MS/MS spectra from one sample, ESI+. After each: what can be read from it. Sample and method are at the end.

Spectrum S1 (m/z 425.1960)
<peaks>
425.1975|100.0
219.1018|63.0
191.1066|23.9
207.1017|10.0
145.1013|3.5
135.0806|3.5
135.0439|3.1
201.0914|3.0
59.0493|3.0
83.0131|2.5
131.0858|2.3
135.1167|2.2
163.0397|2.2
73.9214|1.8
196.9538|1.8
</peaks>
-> The ion is C25H29O6+. tR 1093 s.
Peak assignments: 59.0493 C3H7O+; 135.0439 C8H7O2+; 135.0806 C9H11O+; 145.1013 C11H13+; 191.1066 C12H15O2+; 201.0914 C13H13O2+; 207.1017 C12H15O3+; 219.1018 C13H15O3+; 425.1975 precursor

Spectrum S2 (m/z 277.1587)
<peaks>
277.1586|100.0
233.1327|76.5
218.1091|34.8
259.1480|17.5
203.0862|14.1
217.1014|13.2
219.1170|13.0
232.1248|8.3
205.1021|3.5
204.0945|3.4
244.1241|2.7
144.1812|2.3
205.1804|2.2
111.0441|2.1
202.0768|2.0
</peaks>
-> The ion is C20H21O+. tR 1094 s.
Peak assignments: 203.0862 C16H11+ loss of C4H10O; 205.1021 C16H13+ loss of C4H8O; 217.1014 C17H13+ loss of C3H8O; 218.1091 C17H14+•; 219.1170 C17H15+ loss of C3H6O; 232.1248 C18H16+•; 233.1327 C18H17+ loss of C2H4O; 259.1480 C20H19+ loss of H2O; 277.1586 precursor

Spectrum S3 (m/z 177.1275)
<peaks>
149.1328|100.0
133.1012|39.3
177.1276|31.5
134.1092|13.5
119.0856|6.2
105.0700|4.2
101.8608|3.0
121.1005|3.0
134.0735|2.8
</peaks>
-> The ion is C12H17O+. Likely class: Benzene and substituted derivatives. tR 1094 s.
Peak assignments: 105.0700 C8H9+ loss of C4H8O; 119.0856 C9H11+ loss of C3H6O; 133.1012 C10H13+ loss of C2H4O; 134.1092 C10H14+•; 149.1328 C11H17+ loss of CO; 177.1276 precursor

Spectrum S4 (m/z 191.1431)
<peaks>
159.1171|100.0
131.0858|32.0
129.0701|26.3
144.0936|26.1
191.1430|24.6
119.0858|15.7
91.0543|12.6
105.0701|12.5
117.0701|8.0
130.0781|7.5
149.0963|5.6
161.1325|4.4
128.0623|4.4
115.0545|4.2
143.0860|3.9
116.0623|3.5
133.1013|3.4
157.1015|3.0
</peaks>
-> The ion is C13H19O+. Likely class: Benzene and substituted derivatives. tR 1097 s.
Peak assignments: 91.0543 C7H7+ loss of C6H12O; 105.0701 C8H9+ loss of C5H10O; 117.0701 C9H9+ loss of C4H10O; 119.0858 C9H11+ loss of C4H8O; 129.0701 C10H9+ loss of C3H10O; 131.0858 C10H11+ loss of C3H8O; 144.0936 C11H12+•; 149.0963 C10H13O+ loss of C3H6; 159.1171 C12H15+ loss of CH4O; 161.1325 C12H17+ loss of CH2O; 191.1430 precursor

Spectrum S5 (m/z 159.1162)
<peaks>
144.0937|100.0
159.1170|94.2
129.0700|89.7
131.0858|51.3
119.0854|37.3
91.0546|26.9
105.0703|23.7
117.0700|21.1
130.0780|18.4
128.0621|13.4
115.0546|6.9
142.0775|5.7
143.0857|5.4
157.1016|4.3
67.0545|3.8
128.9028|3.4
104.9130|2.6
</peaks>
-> The ion is C12H15+. tR 1098 s.
Peak assignments: 91.0546 C7H7+ loss of C5H8; 105.0703 C8H9+ loss of C4H6; 115.0546 C9H7+ loss of C3H8; 117.0700 C9H9+ loss of C3H6; 119.0854 C9H11+ loss of C3H4; 129.0700 C10H9+ loss of C2H6; 130.0780 C10H10+•; 131.0858 C10H11+ loss of C2H4; 143.0857 C11H11+ loss of CH4; 144.0937 C11H12+•; 159.1170 precursor

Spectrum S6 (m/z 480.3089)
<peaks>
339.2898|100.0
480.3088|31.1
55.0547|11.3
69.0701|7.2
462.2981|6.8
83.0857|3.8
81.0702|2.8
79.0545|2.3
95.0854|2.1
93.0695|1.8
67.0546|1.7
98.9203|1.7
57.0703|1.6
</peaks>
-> Lipid: LPE 18:1 (C23H46NO7P, [M+H]+). tR 1100 s.
Peak assignments: 55.0547 C4H7+; 69.0701 C5H9+; 339.2898 C21H39O3+ loss of C2H8NO4P; 462.2981 C23H45NO6P+ loss of H2O; 480.3088 precursor

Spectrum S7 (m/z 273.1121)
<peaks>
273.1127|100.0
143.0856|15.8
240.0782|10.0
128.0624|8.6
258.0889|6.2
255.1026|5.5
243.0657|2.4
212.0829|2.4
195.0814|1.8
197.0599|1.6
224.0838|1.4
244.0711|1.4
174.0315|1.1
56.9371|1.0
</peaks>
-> Ion C16H17O4+, likely [M+H]+ of C16H16O4; structure open. tR 1102 s.
Peak assignments: 128.0624 C10H8+•; 143.0856 C11H11+ loss of C5H6O4; 195.0814 C14H11O+ loss of C2H6O3; 197.0599 C13H9O2+ loss of C3H8O2; 212.0829 C14H12O2+•; 240.0782 C15H12O3+•; 243.0657 C14H11O4+ loss of C2H6; 255.1026 C16H15O3+ loss of H2O; 258.0889 C15H14O4+•; 273.1127 precursor
Structure candidates for C16H16O4 [M+H]+, most likely first: COc1cc(O)c2c(O)c3c(cc2c1)CC(C)CC3=O 16%; 6,10-dimethoxy-3-methyl-3,4-dihydrobenzo[g]isochromen-1-one, COc1cccc2c(OC)c3c(cc12)CC(C)OC3=O 11%; COc1cc(O)cc2cc3c(c(O)c12)C(=O)CC(C)C3 11%; COc1cccc2c(O)c3c(c(O)c12)C(=O)CC(C)C3 7%; something else 55%

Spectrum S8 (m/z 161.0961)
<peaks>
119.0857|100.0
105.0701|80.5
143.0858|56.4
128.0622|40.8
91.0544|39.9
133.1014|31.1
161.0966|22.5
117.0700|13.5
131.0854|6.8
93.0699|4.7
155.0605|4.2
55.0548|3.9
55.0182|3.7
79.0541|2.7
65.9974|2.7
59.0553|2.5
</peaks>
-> The ion is C11H13O+. tR 1102 s.
Peak assignments: 91.0544 C7H7+ loss of C4H6O; 93.0699 C7H9+ loss of C4H4O; 105.0701 C8H9+ loss of C3H4O; 117.0700 C9H9+ loss of C2H4O; 119.0857 C9H11+ loss of C2H2O; 128.0622 C10H8+•; 131.0854 C10H11+ loss of CH2O; 133.1014 C10H13+ loss of CO; 143.0858 C11H11+ loss of H2O; 161.0966 precursor

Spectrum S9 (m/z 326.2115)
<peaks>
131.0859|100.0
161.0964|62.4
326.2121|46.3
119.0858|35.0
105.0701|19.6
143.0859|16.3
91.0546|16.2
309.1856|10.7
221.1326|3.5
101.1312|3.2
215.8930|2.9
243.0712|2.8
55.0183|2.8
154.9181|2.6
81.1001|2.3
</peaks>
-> The ion is C21H28NO2+. Likely class: Benzene and substituted derivatives. tR 1104 s.
Peak assignments: 91.0546 C7H7+; 105.0701 C8H9+; 119.0858 C9H11+; 131.0859 C10H11+ loss of C11H17NO2; 143.0859 C11H11+ loss of C10H17NO2; 161.0964 C11H13O+ loss of C10H15NO; 309.1856 C21H25O2+ loss of NH3; 326.2121 precursor

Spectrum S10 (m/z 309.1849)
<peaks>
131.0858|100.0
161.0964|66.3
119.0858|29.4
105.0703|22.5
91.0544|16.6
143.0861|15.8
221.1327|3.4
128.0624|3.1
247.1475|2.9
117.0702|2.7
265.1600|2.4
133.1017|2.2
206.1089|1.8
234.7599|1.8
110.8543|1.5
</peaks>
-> Ion C21H25O2+, likely [M+H]+ of C21H24O2; structure open. tR 1104 s.
Peak assignments: 91.0544 C7H7+; 105.0703 C8H9+; 119.0858 C9H11+ loss of C12H14O2; 131.0858 C10H11+ loss of C11H14O2; 143.0861 C11H11+ loss of C10H14O2; 161.0964 C11H13O+ loss of C10H12O

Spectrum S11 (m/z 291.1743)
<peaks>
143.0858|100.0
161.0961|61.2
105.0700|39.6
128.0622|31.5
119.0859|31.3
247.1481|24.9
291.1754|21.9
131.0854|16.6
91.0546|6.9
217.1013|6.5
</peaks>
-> Tentative composition C21H23O+. tR 1104 s.
Peak assignments: 91.0546 C7H7+; 105.0700 C8H9+ loss of C13H14O; 119.0859 C9H11+ loss of C12H12O; 128.0622 C10H8+•; 131.0854 C10H11+ loss of C11H12O; 143.0858 C11H11+ loss of C10H12O; 161.0961 C11H13O+ loss of C10H10; 217.1013 C17H13+ loss of C4H10O; 247.1481 C19H19+ loss of C2H4O; 291.1754 precursor

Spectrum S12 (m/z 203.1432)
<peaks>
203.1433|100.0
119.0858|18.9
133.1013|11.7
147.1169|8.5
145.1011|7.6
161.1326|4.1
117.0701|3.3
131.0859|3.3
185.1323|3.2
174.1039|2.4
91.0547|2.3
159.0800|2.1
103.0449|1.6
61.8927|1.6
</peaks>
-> The ion is C14H19O+. tR 1104 s.
Peak assignments: 91.0547 C7H7+ loss of C7H12O; 117.0701 C9H9+ loss of C5H10O; 119.0858 C9H11+ loss of C5H8O; 131.0859 C10H11+ loss of C4H8O; 133.1013 C10H13+ loss of C4H6O; 145.1011 C11H13+ loss of C3H6O; 147.1169 C11H15+ loss of C3H4O; 159.0800 C11H11O+ loss of C3H8; 161.1326 C12H17+ loss of C2H2O; 174.1039 C12H14O+•; 185.1323 C14H17+ loss of H2O; 203.1433 precursor

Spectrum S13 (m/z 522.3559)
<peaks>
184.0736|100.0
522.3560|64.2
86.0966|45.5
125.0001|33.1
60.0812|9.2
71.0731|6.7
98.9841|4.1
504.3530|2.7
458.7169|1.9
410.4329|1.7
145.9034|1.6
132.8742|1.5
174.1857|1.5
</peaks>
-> The ion is C26H53NO7P+. Likely class: Glycerophospholipids. tR 1105 s.
Peak assignments: 60.0812 C3H10N+; 86.0966 C5H12N+; 98.9841 H4O4P+; 125.0001 C2H6O4P+; 184.0736 C5H15NO4P+; 522.3560 precursor

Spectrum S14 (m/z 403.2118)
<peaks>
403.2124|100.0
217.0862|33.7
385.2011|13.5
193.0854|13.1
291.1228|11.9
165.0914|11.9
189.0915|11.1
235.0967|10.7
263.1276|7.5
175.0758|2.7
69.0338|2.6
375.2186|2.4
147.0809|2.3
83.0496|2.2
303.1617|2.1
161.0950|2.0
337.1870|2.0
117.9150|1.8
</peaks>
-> The ion is C23H31O6+. tR 1107 s.
Peak assignments: 69.0338 C4H5O+; 83.0496 C5H7O+; 147.0809 C10H11O+; 165.0914 C10H13O2+; 175.0758 C11H11O2+; 189.0915 C12H13O2+; 193.0854 C11H13O3+; 217.0862 C13H13O3+ loss of C10H18O3; 235.0967 C13H15O4+ loss of C10H16O2; 263.1276 C15H19O4+ loss of C8H12O2; 291.1228 C16H19O5+ loss of C7H12O; 385.2011 C23H29O5+ loss of H2O; 403.2124 precursor

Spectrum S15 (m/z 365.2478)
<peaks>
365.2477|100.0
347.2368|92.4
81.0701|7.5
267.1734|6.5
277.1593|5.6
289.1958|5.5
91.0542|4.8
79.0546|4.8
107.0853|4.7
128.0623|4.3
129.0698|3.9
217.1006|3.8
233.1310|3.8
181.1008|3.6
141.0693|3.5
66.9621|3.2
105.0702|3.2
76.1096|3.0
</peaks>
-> The ion is C25H33O2+. tR 1109 s.
Peak assignments: 79.0546 C6H7+; 81.0701 C6H9+; 91.0542 C7H7+; 107.0853 C8H11+; 129.0698 C10H9+; 277.1593 C20H21O+ loss of C5H12O; 289.1958 C22H25+ loss of C3H8O2; 347.2368 C25H31O+ loss of H2O; 365.2477 precursor

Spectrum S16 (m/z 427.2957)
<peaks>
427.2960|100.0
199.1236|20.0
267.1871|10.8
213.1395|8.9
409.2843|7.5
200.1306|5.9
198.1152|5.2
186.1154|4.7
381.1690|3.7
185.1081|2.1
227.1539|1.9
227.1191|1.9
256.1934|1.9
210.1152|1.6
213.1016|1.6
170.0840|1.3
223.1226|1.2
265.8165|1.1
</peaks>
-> The ion is C26H39N2O3+. tR 1112 s.
Peak assignments: 185.1081 C12H13N2+; 186.1154 C12H14N2+•; 198.1152 C13H14N2+•; 199.1236 C13H15N2+; 200.1306 C13H16N2+•; 213.1395 C14H17N2+; 223.1226 C15H15N2+; 227.1191 C14H15N2O+; 227.1539 C15H19N2+; 267.1871 C18H23N2+ loss of C8H16O3; 427.2960 precursor

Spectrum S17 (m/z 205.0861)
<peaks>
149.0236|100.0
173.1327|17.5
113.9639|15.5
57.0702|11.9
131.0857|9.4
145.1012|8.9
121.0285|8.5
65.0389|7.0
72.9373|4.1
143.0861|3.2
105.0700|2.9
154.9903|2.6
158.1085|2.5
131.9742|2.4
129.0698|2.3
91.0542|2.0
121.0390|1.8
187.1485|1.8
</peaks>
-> The ion is C12H13O3+. Likely class: Benzene and substituted derivatives. tR 1120 s.
Peak assignments: 57.0702 C4H9+ loss of C8H4O3; 65.0389 C5H5+ loss of C7H8O3; 121.0285 C7H5O2+ loss of C5H8O; 131.0857 C10H11+ loss of C2H2O3; 149.0236 C8H5O3+ loss of C4H8

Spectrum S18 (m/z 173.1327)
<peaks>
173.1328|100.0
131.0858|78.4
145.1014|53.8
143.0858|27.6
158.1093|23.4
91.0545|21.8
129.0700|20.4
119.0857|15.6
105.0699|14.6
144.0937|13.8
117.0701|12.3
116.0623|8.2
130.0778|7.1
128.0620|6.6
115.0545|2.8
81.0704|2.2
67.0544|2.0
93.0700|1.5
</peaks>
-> The ion is C13H17+. tR 1122 s.
Peak assignments: 91.0545 C7H7+ loss of C6H10; 105.0699 C8H9+ loss of C5H8; 116.0623 C9H8+•; 117.0701 C9H9+ loss of C4H8; 119.0857 C9H11+ loss of C4H6; 129.0700 C10H9+ loss of C3H8; 131.0858 C10H11+ loss of C3H6; 143.0858 C11H11+ loss of C2H6; 144.0937 C11H12+•; 145.1014 C11H13+ loss of C2H4; 158.1093 C12H14+•; 173.1328 precursor

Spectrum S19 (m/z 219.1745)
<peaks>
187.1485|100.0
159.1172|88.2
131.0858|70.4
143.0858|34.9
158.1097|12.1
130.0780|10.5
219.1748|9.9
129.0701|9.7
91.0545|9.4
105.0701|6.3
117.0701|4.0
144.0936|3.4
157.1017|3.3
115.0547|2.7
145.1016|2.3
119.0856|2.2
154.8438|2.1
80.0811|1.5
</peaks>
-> The ion is C15H23O+. tR 1128 s.
Peak assignments: 91.0545 C7H7+ loss of C8H16O; 105.0701 C8H9+ loss of C7H14O; 130.0780 C10H10+•; 131.0858 C10H11+ loss of C5H12O; 158.1097 C12H14+•; 159.1172 C12H15+ loss of C3H8O; 187.1485 C14H19+ loss of CH4O; 219.1748 precursor

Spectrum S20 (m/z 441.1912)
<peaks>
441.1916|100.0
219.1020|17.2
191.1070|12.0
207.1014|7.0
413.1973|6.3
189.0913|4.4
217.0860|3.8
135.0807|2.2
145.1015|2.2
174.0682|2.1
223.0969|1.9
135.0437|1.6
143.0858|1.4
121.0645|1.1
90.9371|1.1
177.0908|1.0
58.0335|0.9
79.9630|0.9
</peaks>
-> Ion C25H29O7+, likely [M+H]+ of C25H28O7; structure open. tR 1131 s.
Peak assignments: 121.0645 C8H9O+; 135.0437 C8H7O2+; 135.0807 C9H11O+; 143.0858 C11H11+; 145.1015 C11H13+; 174.0682 C11H10O2+•; 177.0908 C11H13O2+; 189.0913 C12H13O2+; 191.1070 C12H15O2+; 207.1014 C12H15O3+; 217.0860 C13H13O3+; 219.1020 C13H15O3+; 223.0969 C12H15O4+; 413.1973 C24H29O6+ loss of CO; 441.1916 precursor
Structure candidates for C25H28O7 [M+H]+, most likely first: Dicitrinone G, CC1=C2C(=COC(C)C2C)C(=O)C(Cc2c(O)c(C)c3c(c2O)C(=O)OC(C)C3C)=C1O 18%; CC1=C2C(=COC(C)C2C)C(=O)C(CC2=C(O)C3(C)OC34C(=COC(C)C4C)C2=O)=C1O (in silico) 3%; something else 79%

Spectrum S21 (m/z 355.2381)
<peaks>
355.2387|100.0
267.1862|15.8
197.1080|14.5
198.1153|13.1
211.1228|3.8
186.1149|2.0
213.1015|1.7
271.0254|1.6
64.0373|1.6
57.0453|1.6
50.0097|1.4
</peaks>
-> Ion C22H31N2O2+, likely [M+H]+ of C22H30N2O2; structure open. tR 1132 s.
Peak assignments: 57.0453 C2H5N2+; 186.1149 C12H14N2+•; 197.1080 C13H13N2+ loss of C9H18O2; 198.1153 C13H14N2+•; 211.1228 C14H15N2+ loss of C8H16O2; 267.1862 C18H23N2+ loss of C4H8O2; 355.2387 precursor
Structure candidates for C22H30N2O2 [M+H]+, most likely first: CCCOC(=O)c1ncc(C=C(C)C=CC2=C(C)CCCC2(C)C)cn1 12%; CC(C=CC1=C(C)CCCC1(C)C)=Cc1cnc(C(=O)OC(C)C)nc1 6%; CCCOC(=O)c1cnc(C=C(C)C=CC2=C(C)CCCC2(C)C)cn1 5%; something else 77%

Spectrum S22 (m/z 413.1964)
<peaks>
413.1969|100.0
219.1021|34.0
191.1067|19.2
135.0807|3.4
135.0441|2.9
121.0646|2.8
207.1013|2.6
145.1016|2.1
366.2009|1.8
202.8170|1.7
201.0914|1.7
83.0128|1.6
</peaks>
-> The ion is C24H29O6+. tR 1138 s.
Peak assignments: 83.0128 C4H3O2+; 121.0646 C8H9O+; 135.0441 C8H7O2+; 135.0807 C9H11O+; 145.1016 C11H13+; 191.1067 C12H15O2+; 201.0914 C13H13O2+; 207.1013 C12H15O3+; 219.1021 C13H15O3+ loss of C11H14O3; 413.1969 precursor

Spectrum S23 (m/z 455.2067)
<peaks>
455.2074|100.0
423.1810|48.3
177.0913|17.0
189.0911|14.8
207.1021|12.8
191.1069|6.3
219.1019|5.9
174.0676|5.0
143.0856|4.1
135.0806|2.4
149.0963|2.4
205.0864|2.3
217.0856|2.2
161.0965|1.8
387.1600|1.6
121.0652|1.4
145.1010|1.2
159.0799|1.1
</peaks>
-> Tentative composition C26H31O7+. tR 1141 s.
Peak assignments: 135.0806 C9H11O+; 143.0856 C11H11+; 149.0963 C10H13O+; 174.0676 C11H10O2+•; 177.0913 C11H13O2+; 189.0911 C12H13O2+; 191.1069 C12H15O2+; 205.0864 C12H13O3+; 207.1021 C12H15O3+; 217.0856 C13H13O3+; 219.1019 C13H15O3+; 423.1810 C25H27O6+ loss of CH4O; 455.2074 precursor

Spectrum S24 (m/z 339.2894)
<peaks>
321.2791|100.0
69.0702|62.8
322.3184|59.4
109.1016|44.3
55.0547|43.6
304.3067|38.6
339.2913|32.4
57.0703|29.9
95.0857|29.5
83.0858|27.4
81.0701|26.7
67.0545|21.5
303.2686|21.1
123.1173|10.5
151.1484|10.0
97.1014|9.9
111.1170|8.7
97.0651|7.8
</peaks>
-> The ion is C21H39O3+. tR 1144 s.
Peak assignments: 55.0547 C4H7+; 57.0703 C4H9+; 67.0545 C5H7+; 69.0702 C5H9+; 81.0701 C6H9+; 83.0858 C6H11+; 95.0857 C7H11+; 97.0651 C6H9O+; 97.1014 C7H13+; 109.1016 C8H13+; 111.1170 C8H15+; 123.1173 C9H15+; 151.1484 C11H19+ loss of C10H20O3; 303.2686 C21H35O+ loss of 2 H2O; 321.2791 C21H37O2+ loss of H2O; 339.2913 precursor

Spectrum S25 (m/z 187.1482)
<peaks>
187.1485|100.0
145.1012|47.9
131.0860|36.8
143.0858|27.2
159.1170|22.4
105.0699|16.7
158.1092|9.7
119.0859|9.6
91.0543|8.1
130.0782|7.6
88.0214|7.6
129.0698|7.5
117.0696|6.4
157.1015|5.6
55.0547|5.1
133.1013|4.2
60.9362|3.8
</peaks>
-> The ion is C14H19+. tR 1145 s.
Peak assignments: 55.0547 C4H7+ loss of C10H12; 91.0543 C7H7+ loss of C7H12; 105.0699 C8H9+ loss of C6H10; 117.0696 C9H9+ loss of C5H10; 119.0859 C9H11+ loss of C5H8; 129.0698 C10H9+ loss of C4H10; 130.0782 C10H10+•; 131.0860 C10H11+ loss of C4H8; 133.1013 C10H13+ loss of C4H6; 143.0858 C11H11+ loss of C3H8; 145.1012 C11H13+ loss of C3H6; 157.1015 C12H13+ loss of C2H6; 158.1092 C12H14+•; 159.1170 C12H15+ loss of C2H4; 187.1485 precursor

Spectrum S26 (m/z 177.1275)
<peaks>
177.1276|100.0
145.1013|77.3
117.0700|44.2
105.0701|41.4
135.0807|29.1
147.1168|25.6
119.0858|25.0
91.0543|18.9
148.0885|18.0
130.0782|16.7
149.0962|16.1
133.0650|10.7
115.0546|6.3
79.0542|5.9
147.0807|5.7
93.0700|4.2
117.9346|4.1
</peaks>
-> The ion is C12H17O+. tR 1146 s.
Peak assignments: 79.0542 C6H7+ loss of C6H10O; 91.0543 C7H7+ loss of C5H10O; 93.0700 C7H9+ loss of C5H8O; 105.0701 C8H9+ loss of C4H8O; 115.0546 C9H7+ loss of C3H10O; 117.0700 C9H9+ loss of C3H8O; 119.0858 C9H11+ loss of C3H6O; 130.0782 C10H10+•; 133.0650 C9H9O+ loss of C3H8; 135.0807 C9H11O+ loss of C3H6; 145.1013 C11H13+ loss of CH4O; 147.0807 C10H11O+ loss of C2H6; 147.1168 C11H15+ loss of CH2O; 148.0885 C10H12O+•; 149.0962 C10H13O+ loss of C2H4; 177.1276 precursor

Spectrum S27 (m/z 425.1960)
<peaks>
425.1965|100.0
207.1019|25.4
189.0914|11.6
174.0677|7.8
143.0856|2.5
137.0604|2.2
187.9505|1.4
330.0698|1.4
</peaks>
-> Ion C25H29O6+; neutral C25H28O6, RDBE 12; structure open. tR 1149 s.
Peak assignments: 137.0604 C8H9O2+; 143.0856 C11H11+; 174.0677 C11H10O2+•; 189.0914 C12H13O2+; 207.1019 C12H15O3+; 425.1965 precursor

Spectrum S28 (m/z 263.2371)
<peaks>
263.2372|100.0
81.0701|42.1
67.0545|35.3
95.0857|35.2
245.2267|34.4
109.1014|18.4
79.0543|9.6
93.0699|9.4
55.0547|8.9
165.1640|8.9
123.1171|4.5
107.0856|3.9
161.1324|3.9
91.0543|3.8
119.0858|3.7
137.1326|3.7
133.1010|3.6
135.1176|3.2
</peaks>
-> The ion is C18H31O+. Likely class: Fatty Acyls. tR 1158 s.
Peak assignments: 55.0547 C4H7+; 67.0545 C5H7+ loss of C13H24O; 79.0543 C6H7+ loss of C12H24O; 81.0701 C6H9+ loss of C12H22O; 91.0543 C7H7+ loss of C11H24O; 93.0699 C7H9+ loss of C11H22O; 95.0857 C7H11+ loss of C11H20O; 107.0856 C8H11+ loss of C10H20O; 109.1014 C8H13+ loss of C10H18O; 119.0858 C9H11+ loss of C9H20O; 123.1171 C9H15+ loss of C9H16O; 133.1010 C10H13+ loss of C8H18O; 135.1176 C10H15+ loss of C8H16O; 137.1326 C10H17+ loss of C8H14O; 161.1324 C12H17+ loss of C6H14O; 165.1640 C12H21+ loss of C6H10O; 245.2267 C18H29+ loss of H2O; 263.2372 precursor

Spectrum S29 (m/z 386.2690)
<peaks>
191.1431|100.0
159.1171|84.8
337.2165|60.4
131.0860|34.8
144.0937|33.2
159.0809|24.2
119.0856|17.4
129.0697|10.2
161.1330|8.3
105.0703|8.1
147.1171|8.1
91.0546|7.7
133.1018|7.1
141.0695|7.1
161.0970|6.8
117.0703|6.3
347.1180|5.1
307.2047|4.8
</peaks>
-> Ion C24H36NO3+, likely [M+NH4]+ of C24H32O3; structure open. tR 1159 s.
Peak assignments: 91.0546 C7H7+; 105.0703 C8H9+; 117.0703 C9H9+; 119.0856 C9H11+; 129.0697 C10H9+; 131.0860 C10H11+; 133.1018 C10H13+; 141.0695 C11H9+; 144.0937 C11H12+•; 147.1171 C11H15+; 159.0809 C11H11O+; 159.1171 C12H15+; 161.0970 C11H13O+; 161.1330 C12H17+; 191.1431 C13H19O+ loss of C11H17NO2; 337.2165 C23H29O2+ loss of CH7NO

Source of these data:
Species: Eurotium cristatum
Title: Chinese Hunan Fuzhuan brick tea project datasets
Tags: dark tea, solid fermentation, Fuzhuan brick tea
